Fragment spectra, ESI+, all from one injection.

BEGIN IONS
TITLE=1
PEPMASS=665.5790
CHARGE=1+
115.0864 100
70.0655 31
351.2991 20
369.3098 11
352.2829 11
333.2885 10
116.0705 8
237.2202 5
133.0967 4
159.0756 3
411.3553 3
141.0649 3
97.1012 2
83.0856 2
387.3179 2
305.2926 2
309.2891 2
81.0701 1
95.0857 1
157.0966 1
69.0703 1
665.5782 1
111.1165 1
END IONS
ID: C40H77N2O5+; most likely C40H76N2O5 as [M+H]+. No structure assigned. Likely class: Carboxylic acids and derivatives. Elutes at 23.1 min.
Annotated peaks: 665.5782 precursor; 369.3098 C21H41N2O3+; 352.2829 C21H38NO3+; 351.2991 C21H39N2O2+; 333.2885 C21H37N2O+; 237.2202 C16H29O+; 116.0705 C5H10NO2+; 115.0864 C5H11N2O+; 70.0655 C4H8N+
Candidates for C40H76N2O5 [M+H]+, with the chance of each: 47% CCCCCCCCCCCCCC(CC(=O)NC(CCCN)C(=O)O)OC(=O)CCCCCCCCCC1CC1CCCCCC; 12% CCCCCCCCCC=CCCCCCCCC(=O)OC(CCCCCCCC)CCCCCCC(=O)NC(CCCN)C(=O)O; 3% CCCCCCC=CCCCCCCCC(=O)OC(CCCCCCCCCC)CCCCCCCC(=O)NC(CCCN)C(=O)O; 38% none of these

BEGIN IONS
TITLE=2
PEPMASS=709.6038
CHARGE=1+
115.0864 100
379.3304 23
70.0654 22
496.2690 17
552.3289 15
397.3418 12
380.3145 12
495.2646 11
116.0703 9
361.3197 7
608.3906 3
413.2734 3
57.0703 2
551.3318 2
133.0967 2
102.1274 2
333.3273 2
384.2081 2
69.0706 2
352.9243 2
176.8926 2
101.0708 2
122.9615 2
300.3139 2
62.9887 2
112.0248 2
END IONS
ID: C42H81N2O6+; most likely C42H80N2O6 as [M+H]+. No structure assigned. Elutes at 23.1 min.
Annotated peaks: 397.3418 C23H45N2O3+; 380.3145 C23H42NO3+; 379.3304 C23H43N2O2+; 361.3197 C23H41N2O+; 116.0703 C5H10NO2+; 115.0864 C5H11N2O+; 70.0654 C4H8N+
Candidates for C42H80N2O6 [M+H]+, with the chance of each: 49% CCCCCCCCCCCCCCCC(CC(=O)NC(CCCN)C(=O)O)OC(=O)CC(O)CCCCCCCC1CC1CCCCCC; 6% C=C(C(=O)OC(CCCCCCCCCCCCCCC)CC(=O)NC(CCCN)C(=O)O)C(O)CCCCCCCCCCCCCCC; 45% none of these

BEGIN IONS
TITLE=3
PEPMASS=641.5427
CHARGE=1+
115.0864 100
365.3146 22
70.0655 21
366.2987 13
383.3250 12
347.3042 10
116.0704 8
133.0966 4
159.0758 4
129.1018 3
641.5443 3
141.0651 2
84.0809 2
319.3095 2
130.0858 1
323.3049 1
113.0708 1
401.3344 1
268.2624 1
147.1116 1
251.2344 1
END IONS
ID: C37H73N2O6+; most likely C37H72N2O6 as [M+H]+. No structure assigned. Likely class: Carboxylic acids and derivatives. Elutes at 23.1 min.
Annotated peaks: 641.5443 precursor; 383.3250 C22H43N2O3+; 366.2987 C22H40NO3+; 365.3146 C22H41N2O2+; 347.3042 C22H39N2O+; 133.0966 C5H13N2O2+; 116.0704 C5H10NO2+; 115.0864 C5H11N2O+; 70.0655 C4H8N+
Candidates for C37H72N2O6 [M+H]+, with the chance of each: 12% CC(C)CCCCCCCCCCCC(CC(=O)NC(CCCN)C(=O)O)OC(=O)CC(O)CCCCCCCCCC(C)C (in silico); 4% CC(C)CCCCCCCCCCCC(O)CC(=O)NC(CCCN)C(=O)OC(CCCCCCCCCC(C)C)CC(=O)O (in silico); 84% none of these

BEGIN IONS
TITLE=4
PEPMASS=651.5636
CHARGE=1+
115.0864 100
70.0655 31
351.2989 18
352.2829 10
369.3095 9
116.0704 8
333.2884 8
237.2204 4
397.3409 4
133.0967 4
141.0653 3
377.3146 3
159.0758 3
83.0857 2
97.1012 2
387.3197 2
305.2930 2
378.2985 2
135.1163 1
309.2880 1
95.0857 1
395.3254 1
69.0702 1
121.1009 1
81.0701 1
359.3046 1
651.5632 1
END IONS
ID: C39H75N2O5+; most likely C39H74N2O5 as [M+H]+. No structure assigned. Likely class: Carboxylic acids and derivatives. Elutes at 23.1 min.
Annotated peaks: 651.5632 precursor; 397.3409 C23H45N2O3+; 369.3095 C21H41N2O3+; 352.2829 C21H38NO3+; 351.2989 C21H39N2O2+; 333.2884 C21H37N2O+; 237.2204 C16H29O+; 116.0704 C5H10NO2+; 115.0864 C5H11N2O+; 70.0655 C4H8N+
Candidates for C39H74N2O5 [M+H]+, with the chance of each: 9% CCCCCCCCC=CCCCCCCCC(=O)OC(CCCCCCCCCCCCC)CC(=O)NC(CCCN)C(=O)O (in silico); 7% CCCCCCCCC=CCCCCCCCC(=O)OC(CCCCCCCC)CCCCCCC(=O)NC(CCCN)C(=O)O; 84% none of these

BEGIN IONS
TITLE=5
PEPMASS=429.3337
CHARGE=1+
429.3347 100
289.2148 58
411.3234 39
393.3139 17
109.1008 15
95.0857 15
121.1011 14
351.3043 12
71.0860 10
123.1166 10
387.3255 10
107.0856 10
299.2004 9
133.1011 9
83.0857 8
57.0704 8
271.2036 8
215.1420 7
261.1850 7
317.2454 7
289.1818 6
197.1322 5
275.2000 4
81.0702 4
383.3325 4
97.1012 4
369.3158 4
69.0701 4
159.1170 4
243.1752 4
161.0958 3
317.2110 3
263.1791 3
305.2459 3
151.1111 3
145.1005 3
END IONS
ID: Composition C28H45O3+; not identified further. Elutes at 23.2 min.
Annotated peaks: 429.3347 precursor; 411.3234 C28H43O2+ (H2O lost); 393.3139 C28H41O+ (2 H2O lost); 387.3255 C26H43O2+ (C2H2O lost); 369.3158 C26H41O+ (C2H4O2 lost); 351.3043 C26H39+ (C2H6O3 lost); 317.2454 C21H33O2+; 317.2110 C20H29O3+; 305.2459 C20H33O2+; 299.2004 C20H27O2+; 289.2148 C19H29O2+; 275.2000 C18H27O2+; 271.2036 C19H27O+; 261.1850 C17H25O2+; 243.1752 C17H23O+; 215.1420 C15H19O+; 197.1322 C15H17+; 161.0958 C11H13O+; 159.1170 C12H15+; 151.1111 C10H15O+; 145.1005 C11H13+; 133.1011 C10H13+; 123.1166 C9H15+; 121.1011 C9H13+; 109.1008 C8H13+; 107.0856 C8H11+; 97.1012 C7H13+; 95.0857 C7H11+; 83.0857 C6H11+; 81.0702 C6H9+; 71.0860 C5H11+; 69.0701 C5H9+; 57.0704 C4H9+

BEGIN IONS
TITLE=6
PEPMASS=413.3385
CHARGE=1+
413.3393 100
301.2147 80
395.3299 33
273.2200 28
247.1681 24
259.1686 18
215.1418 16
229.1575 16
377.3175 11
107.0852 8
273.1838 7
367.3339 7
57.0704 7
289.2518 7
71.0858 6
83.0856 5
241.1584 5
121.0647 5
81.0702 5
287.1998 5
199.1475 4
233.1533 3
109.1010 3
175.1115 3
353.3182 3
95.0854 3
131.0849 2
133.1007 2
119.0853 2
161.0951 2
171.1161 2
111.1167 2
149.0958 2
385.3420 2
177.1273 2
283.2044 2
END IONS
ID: Composition C28H45O2+; not identified further. Elutes at 23.2 min.
Annotated peaks: 413.3393 precursor; 395.3299 C28H43O+ (H2O lost); 377.3175 C28H41+ (2 H2O lost); 367.3339 C27H43+ (CH2O2 lost); 301.2147 C20H29O2+; 289.2518 C20H33O+; 287.1998 C19H27O2+; 273.2200 C19H29O+; 273.1838 C18H25O2+; 259.1686 C17H23O2+; 247.1681 C16H23O2+; 241.1584 C17H21O+; 229.1575 C16H21O+; 215.1418 C15H19O+; 199.1475 C15H19+; 121.0647 C8H9O+; 107.0852 C8H11+; 83.0856 C6H11+; 81.0702 C6H9+; 71.0858 C5H11+; 57.0704 C4H9+

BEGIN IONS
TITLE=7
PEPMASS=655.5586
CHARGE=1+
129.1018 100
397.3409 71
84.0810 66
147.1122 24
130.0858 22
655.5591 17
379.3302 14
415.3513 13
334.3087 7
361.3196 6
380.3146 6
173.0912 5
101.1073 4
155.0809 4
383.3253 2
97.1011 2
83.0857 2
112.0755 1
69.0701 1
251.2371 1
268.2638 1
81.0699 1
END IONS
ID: C38H75N2O6+; most likely C38H74N2O6 as [M+H]+. No structure assigned. Likely class: Carboxylic acids and derivatives. Elutes at 23.2 min.
Annotated peaks: 655.5591 precursor; 415.3513 C23H47N2O4+; 397.3409 C23H45N2O3+; 380.3146 C23H42NO3+; 379.3302 C23H43N2O2+; 334.3087 C22H40NO+; 173.0912 C7H13N2O3+; 147.1122 C6H15N2O2+; 130.0858 C6H12NO2+; 129.1018 C6H13N2O+; 101.1073 C5H13N2+; 84.0810 C5H10N+
Candidates for C38H74N2O6 [M+H]+, with the chance of each: 12% CC(C)CCCCCCCCCCCC(CC(=O)NC(CCCCN)C(=O)O)OC(=O)CC(O)CCCCCCCCCC(C)C (in silico); 4% CC(C)CCCCCCCCCCCC(O)CC(=O)NC(CCCCN)C(=O)OC(CCCCCCCCCC(C)C)CC(=O)O (in silico); 84% none of these

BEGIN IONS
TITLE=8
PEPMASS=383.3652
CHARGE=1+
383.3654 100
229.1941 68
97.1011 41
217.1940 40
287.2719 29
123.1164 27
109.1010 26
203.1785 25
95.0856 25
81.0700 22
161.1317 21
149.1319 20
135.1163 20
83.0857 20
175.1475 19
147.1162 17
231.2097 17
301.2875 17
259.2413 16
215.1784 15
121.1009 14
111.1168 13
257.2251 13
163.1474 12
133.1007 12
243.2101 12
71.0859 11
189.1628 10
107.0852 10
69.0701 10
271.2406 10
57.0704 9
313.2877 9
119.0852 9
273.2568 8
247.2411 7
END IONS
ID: Composition C28H47+; not identified further. Elutes at 23.3 min.
Annotated peaks: 383.3654 precursor; 313.2877 C23H37+ (C5H10 lost); 301.2875 C22H37+ (C6H10 lost); 287.2719 C21H35+ (C7H12 lost); 273.2568 C20H33+; 271.2406 C20H31+; 259.2413 C19H31+; 257.2251 C19H29+; 247.2411 C18H31+; 243.2101 C18H27+; 231.2097 C17H27+; 229.1941 C17H25+; 217.1940 C16H25+; 215.1784 C16H23+; 203.1785 C15H23+; 189.1628 C14H21+; 175.1475 C13H19+; 163.1474 C12H19+; 161.1317 C12H17+; 149.1319 C11H17+; 147.1162 C11H15+; 135.1163 C10H15+; 133.1007 C10H13+; 123.1164 C9H15+; 121.1009 C9H13+; 119.0852 C9H11+; 111.1168 C8H15+; 109.1010 C8H13+; 107.0852 C8H11+; 97.1011 C7H13+; 95.0856 C7H11+; 83.0857 C6H11+; 81.0700 C6H9+; 71.0859 C5H11+; 69.0701 C5H9+; 57.0704 C4H9+

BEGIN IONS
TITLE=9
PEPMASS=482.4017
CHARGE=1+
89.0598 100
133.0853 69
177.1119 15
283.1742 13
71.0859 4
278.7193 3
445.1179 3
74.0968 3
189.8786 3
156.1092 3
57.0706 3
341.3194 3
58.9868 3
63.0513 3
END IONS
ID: C25H56NO7+; most likely C25H52O7 as [M+NH4]+. No structure assigned. Likely class: Organooxygen compounds. Elutes at 23.3 min.
Annotated peaks: 283.1742 C12H27O7+
Candidates for C25H52O7 [M+NH4]+, with the chance of each: 28% CCCCCCCCCCCCCOCCOCCOCCOCCOCCOCCO; 6% CCCCCCCCCCCC(C)OCCOCCOCCOCCOCCOCCO (in silico); 66% none of these

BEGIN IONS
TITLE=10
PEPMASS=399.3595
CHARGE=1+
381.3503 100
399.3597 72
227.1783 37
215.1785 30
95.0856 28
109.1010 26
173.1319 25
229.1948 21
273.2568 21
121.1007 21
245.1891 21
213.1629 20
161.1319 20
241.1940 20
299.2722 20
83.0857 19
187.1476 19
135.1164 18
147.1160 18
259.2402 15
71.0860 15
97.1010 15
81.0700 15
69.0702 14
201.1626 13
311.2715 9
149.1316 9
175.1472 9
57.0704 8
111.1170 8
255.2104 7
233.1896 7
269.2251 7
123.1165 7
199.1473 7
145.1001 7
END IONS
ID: Composition C28H47O+; not identified further. Likely class: Steroids and steroid derivatives. Elutes at 23.3 min.
Annotated peaks: 399.3597 precursor; 381.3503 C28H45+ (H2O lost); 311.2715 C23H35+ (C5H12O lost); 299.2722 C22H35+; 273.2568 C20H33+; 269.2251 C20H29+; 259.2402 C19H31+; 255.2104 C19H27+; 245.1891 C17H25O+; 241.1940 C18H25+; 233.1896 C16H25O+; 229.1948 C17H25+; 227.1783 C17H23+; 215.1785 C16H23+; 213.1629 C16H21+; 201.1626 C15H21+; 199.1473 C15H19+; 187.1476 C14H19+; 175.1472 C13H19+; 173.1319 C13H17+; 161.1319 C12H17+; 149.1316 C11H17+; 147.1160 C11H15+; 145.1001 C11H13+; 135.1164 C10H15+; 123.1165 C9H15+; 121.1007 C9H13+; 111.1170 C8H15+; 109.1010 C8H13+; 97.1010 C7H13+; 95.0856 C7H11+; 83.0857 C6H11+; 81.0700 C6H9+; 71.0860 C5H11+; 69.0702 C5H9+; 57.0704 C4H9+

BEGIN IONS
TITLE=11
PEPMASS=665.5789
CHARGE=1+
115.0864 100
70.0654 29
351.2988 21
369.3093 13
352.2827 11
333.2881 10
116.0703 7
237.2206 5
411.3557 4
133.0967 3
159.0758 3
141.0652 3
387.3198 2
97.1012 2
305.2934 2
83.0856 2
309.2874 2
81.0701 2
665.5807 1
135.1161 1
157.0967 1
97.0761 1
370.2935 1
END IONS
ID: C40H77N2O5+; most likely C40H76N2O5 as [M+H]+. No structure assigned. Likely class: Carboxylic acids and derivatives. Elutes at 23.3 min.
Annotated peaks: 665.5807 precursor; 369.3093 C21H41N2O3+; 352.2827 C21H38NO3+; 351.2988 C21H39N2O2+; 333.2881 C21H37N2O+; 237.2206 C16H29O+; 116.0703 C5H10NO2+; 115.0864 C5H11N2O+; 70.0654 C4H8N+
Candidates for C40H76N2O5 [M+H]+, with the chance of each: 47% CCCCCCCCCCCCCC(CC(=O)NC(CCCN)C(=O)O)OC(=O)CCCCCCCCCC1CC1CCCCCC; 12% CCCCCCCCCC=CCCCCCCCC(=O)OC(CCCCCCCC)CCCCCCC(=O)NC(CCCN)C(=O)O; 3% CCCCCCC=CCCCCCCCC(=O)OC(CCCCCCCCCC)CCCCCCCC(=O)NC(CCCN)C(=O)O; 38% none of these

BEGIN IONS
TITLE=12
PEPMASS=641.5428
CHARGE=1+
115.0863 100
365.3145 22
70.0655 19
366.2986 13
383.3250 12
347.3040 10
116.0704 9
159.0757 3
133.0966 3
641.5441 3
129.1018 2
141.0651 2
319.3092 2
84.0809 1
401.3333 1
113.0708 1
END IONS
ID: C37H73N2O6+; most likely C37H72N2O6 as [M+H]+. No structure assigned. Elutes at 23.3 min.
Annotated peaks: 641.5441 precursor; 383.3250 C22H43N2O3+; 366.2986 C22H40NO3+; 365.3145 C22H41N2O2+; 347.3040 C22H39N2O+; 116.0704 C5H10NO2+; 115.0863 C5H11N2O+; 70.0655 C4H8N+
Candidates for C37H72N2O6 [M+H]+, with the chance of each: 12% CC(C)CCCCCCCCCCCC(CC(=O)NC(CCCN)C(=O)O)OC(=O)CC(O)CCCCCCCCCC(C)C (in silico); 4% CC(C)CCCCCCCCCCCC(O)CC(=O)NC(CCCN)C(=O)OC(CCCCCCCCCC(C)C)CC(=O)O (in silico); 84% none of these

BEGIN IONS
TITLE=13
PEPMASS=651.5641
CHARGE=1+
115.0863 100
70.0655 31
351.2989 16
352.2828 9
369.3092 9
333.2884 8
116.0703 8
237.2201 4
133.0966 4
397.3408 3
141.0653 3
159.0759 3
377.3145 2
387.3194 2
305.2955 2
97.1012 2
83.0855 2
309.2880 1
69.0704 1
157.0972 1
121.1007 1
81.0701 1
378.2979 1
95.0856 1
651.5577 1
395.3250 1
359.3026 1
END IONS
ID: C39H75N2O5+; most likely C39H74N2O5 as [M+H]+. No structure assigned. Likely class: Carboxylic acids and derivatives. Elutes at 23.3 min.
Annotated peaks: 651.5577 precursor; 369.3092 C21H41N2O3+; 352.2828 C21H38NO3+; 351.2989 C21H39N2O2+; 333.2884 C21H37N2O+; 116.0703 C5H10NO2+; 115.0863 C5H11N2O+; 70.0655 C4H8N+
Candidates for C39H74N2O5 [M+H]+, with the chance of each: 9% CCCCCCCCC=CCCCCCCCC(=O)OC(CCCCCCCCCCCCC)CC(=O)NC(CCCN)C(=O)O (in silico); 7% CCCCCCCCC=CCCCCCCCC(=O)OC(CCCCCCCC)CCCCCCC(=O)NC(CCCN)C(=O)O; 84% none of these

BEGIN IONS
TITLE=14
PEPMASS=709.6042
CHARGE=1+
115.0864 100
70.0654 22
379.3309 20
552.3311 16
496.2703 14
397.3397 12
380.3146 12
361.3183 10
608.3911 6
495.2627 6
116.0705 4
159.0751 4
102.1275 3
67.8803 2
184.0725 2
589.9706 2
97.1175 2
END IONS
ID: C42H81N2O6+; most likely C42H80N2O6 as [M+H]+. No structure assigned. Elutes at 23.3 min.
Annotated peaks: 397.3397 C23H45N2O3+; 380.3146 C23H42NO3+; 379.3309 C23H43N2O2+; 115.0864 C5H11N2O+; 70.0654 C4H8N+
Candidates for C42H80N2O6 [M+H]+, with the chance of each: 49% CCCCCCCCCCCCCCCC(CC(=O)NC(CCCN)C(=O)O)OC(=O)CC(O)CCCCCCCC1CC1CCCCCC; 6% C=C(C(=O)OC(CCCCCCCCCCCCCCC)CC(=O)NC(CCCN)C(=O)O)C(O)CCCCCCCCCCCCCCC; 45% none of these

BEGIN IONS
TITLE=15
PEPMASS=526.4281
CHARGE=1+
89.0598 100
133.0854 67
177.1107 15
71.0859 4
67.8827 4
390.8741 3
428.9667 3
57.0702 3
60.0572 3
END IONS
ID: C27H60NO8+; most likely C27H56O8 as [M+NH4]+. No structure assigned. Likely class: Organooxygen compounds. Elutes at 23.4 min.
Annotated peaks: 71.0859 C5H11+
Candidates for C27H56O8 [M+NH4]+, with the chance of each: 19% CCCCCCCCCCCCCOCCOCCOCCOCCOCCOCCOCCO; 10% CCCCCCCCCCCC(C)OCCOCCOCCOCCOCCOCCOCCO (in silico); 71% none of these

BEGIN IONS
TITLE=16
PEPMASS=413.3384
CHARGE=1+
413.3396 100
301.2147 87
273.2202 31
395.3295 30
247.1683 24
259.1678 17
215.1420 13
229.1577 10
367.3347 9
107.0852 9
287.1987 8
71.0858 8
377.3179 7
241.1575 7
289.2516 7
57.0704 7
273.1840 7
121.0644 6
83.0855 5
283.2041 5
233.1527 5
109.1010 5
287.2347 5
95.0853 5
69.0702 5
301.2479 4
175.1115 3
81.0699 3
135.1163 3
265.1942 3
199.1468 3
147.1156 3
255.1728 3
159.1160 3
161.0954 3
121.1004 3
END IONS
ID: Composition C28H45O2+; not identified further. Elutes at 23.4 min.
Annotated peaks: 413.3396 precursor; 395.3295 C28H43O+ (H2O lost); 377.3179 C28H41+ (2 H2O lost); 367.3347 C27H43+ (CH2O2 lost); 301.2147 C20H29O2+; 289.2516 C20H33O+; 287.2347 C20H31O+; 287.1987 C19H27O2+; 283.2041 C20H27O+; 273.2202 C19H29O+; 273.1840 C18H25O2+; 259.1678 C17H23O2+; 247.1683 C16H23O2+; 241.1575 C17H21O+; 233.1527 C15H21O2+; 229.1577 C16H21O+; 215.1420 C15H19O+; 121.0644 C8H9O+; 109.1010 C8H13+; 107.0852 C8H11+; 95.0853 C7H11+; 83.0855 C6H11+; 71.0858 C5H11+; 69.0702 C5H9+; 57.0704 C4H9+

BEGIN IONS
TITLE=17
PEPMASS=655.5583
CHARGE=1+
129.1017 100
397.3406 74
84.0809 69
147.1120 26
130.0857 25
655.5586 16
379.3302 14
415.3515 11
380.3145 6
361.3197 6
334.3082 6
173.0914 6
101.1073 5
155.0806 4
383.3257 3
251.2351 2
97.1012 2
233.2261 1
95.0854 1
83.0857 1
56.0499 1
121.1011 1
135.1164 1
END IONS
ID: C38H75N2O6+; most likely C38H74N2O6 as [M+H]+. No structure assigned. Likely class: Carboxylic acids and derivatives. Elutes at 23.4 min.
Annotated peaks: 655.5586 precursor; 415.3515 C23H47N2O4+; 397.3406 C23H45N2O3+; 380.3145 C23H42NO3+; 379.3302 C23H43N2O2+; 334.3082 C22H40NO+; 173.0914 C7H13N2O3+; 147.1120 C6H15N2O2+; 130.0857 C6H12NO2+; 129.1017 C6H13N2O+; 101.1073 C5H13N2+; 84.0809 C5H10N+
Candidates for C38H74N2O6 [M+H]+, with the chance of each: 12% CC(C)CCCCCCCCCCCC(CC(=O)NC(CCCCN)C(=O)O)OC(=O)CC(O)CCCCCCCCCC(C)C (in silico); 4% CC(C)CCCCCCCCCCCC(O)CC(=O)NC(CCCCN)C(=O)OC(CCCCCCCCCC(C)C)CC(=O)O (in silico); 84% none of these

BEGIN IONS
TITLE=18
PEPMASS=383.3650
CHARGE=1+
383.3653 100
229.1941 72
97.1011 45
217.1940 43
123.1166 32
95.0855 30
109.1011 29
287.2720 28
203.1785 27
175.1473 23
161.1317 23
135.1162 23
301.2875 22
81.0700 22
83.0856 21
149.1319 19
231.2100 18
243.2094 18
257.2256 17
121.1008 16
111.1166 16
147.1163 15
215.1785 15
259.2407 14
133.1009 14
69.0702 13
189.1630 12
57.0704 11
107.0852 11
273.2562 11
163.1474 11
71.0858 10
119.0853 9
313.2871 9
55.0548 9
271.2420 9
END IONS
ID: Composition C28H47+; not identified further. Elutes at 23.4 min.
Annotated peaks: 383.3653 precursor; 313.2871 C23H37+ (C5H10 lost); 301.2875 C22H37+ (C6H10 lost); 287.2720 C21H35+ (C7H12 lost); 273.2562 C20H33+; 271.2420 C20H31+; 259.2407 C19H31+; 257.2256 C19H29+; 243.2094 C18H27+; 231.2100 C17H27+; 229.1941 C17H25+; 217.1940 C16H25+; 215.1785 C16H23+; 203.1785 C15H23+; 189.1630 C14H21+; 175.1473 C13H19+; 163.1474 C12H19+; 161.1317 C12H17+; 149.1319 C11H17+; 147.1163 C11H15+; 135.1162 C10H15+; 133.1009 C10H13+; 123.1166 C9H15+; 121.1008 C9H13+; 119.0853 C9H11+; 111.1166 C8H15+; 109.1011 C8H13+; 107.0852 C8H11+; 97.1011 C7H13+; 95.0855 C7H11+; 83.0856 C6H11+; 81.0700 C6H9+; 71.0858 C5H11+; 69.0702 C5H9+; 57.0704 C4H9+; 55.0548 C4H7+

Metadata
Species: Postechiella marina
Instrument: Q Exactive Plus
Preparation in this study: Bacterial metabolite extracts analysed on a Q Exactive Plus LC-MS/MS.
Material: bacterial metabolite extract
Setting: Wadden Sea isolate
Data set: microbeMASST submission MPI Bremen
Repository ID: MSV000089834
